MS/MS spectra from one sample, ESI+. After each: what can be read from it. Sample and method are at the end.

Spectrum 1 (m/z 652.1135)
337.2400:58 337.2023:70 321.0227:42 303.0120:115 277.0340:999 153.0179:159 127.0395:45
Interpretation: Likely formula C27H22O18 ([M+NH4]+, ion C27H26NO18+). Class: Tannins. Elutes at 145 s.
Assigned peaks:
  127.0395 = C6H7O3+
  153.0179 = C7H5O4+
  277.0340 = C13H9O7+
  321.0227 = C14H9O9+
Chance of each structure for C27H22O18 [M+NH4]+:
  10% Strictinin, O=C(OC1OC2COC(=O)c3cc(O)c(O)c(O)c3-c3c(cc(O)c(O)c3O)C(=O)OC2C(O)C1O)c1cc(O)c(O)c(O)c1
  5% sanguiin h4, O=C(OC1OC(CO)C(O)C2OC(=O)c3cc(O)c(O)c(O)c3-c3c(cc(O)c(O)c3O)C(=O)OC12)c1cc(O)c(O)c(O)c1
  4% O=C(OC1C(O)OC2COC(=O)c3cc(O)c(O)c(O)c3-c3c(cc(O)c(O)c3O)C(=O)OC2C1O)c1cc(O)c(O)c(O)c1
  4% Hippomannin A, O=CC(OC(=O)c1cc(O)c(O)c(O)c1)C(O)C1OC(=O)c2cc(O)c(O)c(O)c2-c2c(cc(O)c(O)c2O)C(=O)OCC1O
  77% other

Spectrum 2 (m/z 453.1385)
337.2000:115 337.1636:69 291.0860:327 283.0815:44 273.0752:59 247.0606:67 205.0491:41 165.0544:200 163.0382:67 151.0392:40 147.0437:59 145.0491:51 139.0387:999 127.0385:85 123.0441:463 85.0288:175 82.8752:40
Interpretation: Likely formula C21H24O11 ([M+H]+, ion C21H25O11+). Class: Flavonoids. Elutes at 201 s.
Assigned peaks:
  85.0288 = C4H5O2+
  123.0441 = C7H7O2+
  127.0385 = C6H7O3+
  139.0387 = C7H7O3+
  145.0491 = C6H9O4+
  147.0437 = C9H7O2+
  151.0392 = C8H7O3+
  163.0382 = C9H7O3+
  165.0544 = C9H9O3+
  205.0491 = C11H9O4+
  247.0606 = C13H11O5+
  273.0752 = C15H13O5+ (loss of C6H12O6)
  283.0815 = C13H15O7+ (loss of C8H10O4)
  291.0860 = C15H15O6+ (loss of C6H10O5)
  337.1636 = C18H25O6+ (loss of C3O5)
Chance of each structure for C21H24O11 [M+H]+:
  50% Catechin 7-O-glucopyranoside, OCC1OC(Oc2cc(O)c3c(c2)OC(c2ccc(O)c(O)c2)C(O)C3)C(O)C(O)C1O
  17% Catechin-5-O-glucoside, OCC1OC(Oc2cc(O)cc3c2CC(O)C(c2ccc(O)c(O)c2)O3)C(O)C(O)C1O
  7% Catechin 4'-O-glucopyranoside, OCC1OC(Oc2ccc(C3Oc4cc(O)cc(O)c4CC3O)cc2O)C(O)C(O)C1O
  5% Catechin 3'-glucoside, OCC1OC(Oc2cc(C3Oc4cc(O)cc(O)c4CC3O)ccc2O)C(O)C(O)C1O
  21% other

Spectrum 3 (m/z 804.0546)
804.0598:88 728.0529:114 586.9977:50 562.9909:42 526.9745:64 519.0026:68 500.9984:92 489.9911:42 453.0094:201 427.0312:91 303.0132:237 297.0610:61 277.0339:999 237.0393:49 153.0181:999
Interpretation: Unassigned. Elutes at 207 s.

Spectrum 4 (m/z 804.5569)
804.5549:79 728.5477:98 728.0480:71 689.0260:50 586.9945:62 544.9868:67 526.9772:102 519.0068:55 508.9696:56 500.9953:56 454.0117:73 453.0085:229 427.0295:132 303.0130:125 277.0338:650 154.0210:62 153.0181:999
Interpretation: No confident match or formula. Elutes at 207 s.

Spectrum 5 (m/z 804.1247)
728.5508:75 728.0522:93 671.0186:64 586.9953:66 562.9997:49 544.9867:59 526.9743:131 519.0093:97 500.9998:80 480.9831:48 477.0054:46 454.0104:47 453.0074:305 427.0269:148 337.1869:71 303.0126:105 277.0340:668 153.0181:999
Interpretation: No annotation. Elutes at 207 s.

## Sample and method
Organism or sample type: Fuchsia procumbens
MS platform: Orbitrap Fusion
Study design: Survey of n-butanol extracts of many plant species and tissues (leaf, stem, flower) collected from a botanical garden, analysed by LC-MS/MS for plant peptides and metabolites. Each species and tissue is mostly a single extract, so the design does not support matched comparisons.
Setting: botanical garden, adult live plants
Material: stem
Dataset: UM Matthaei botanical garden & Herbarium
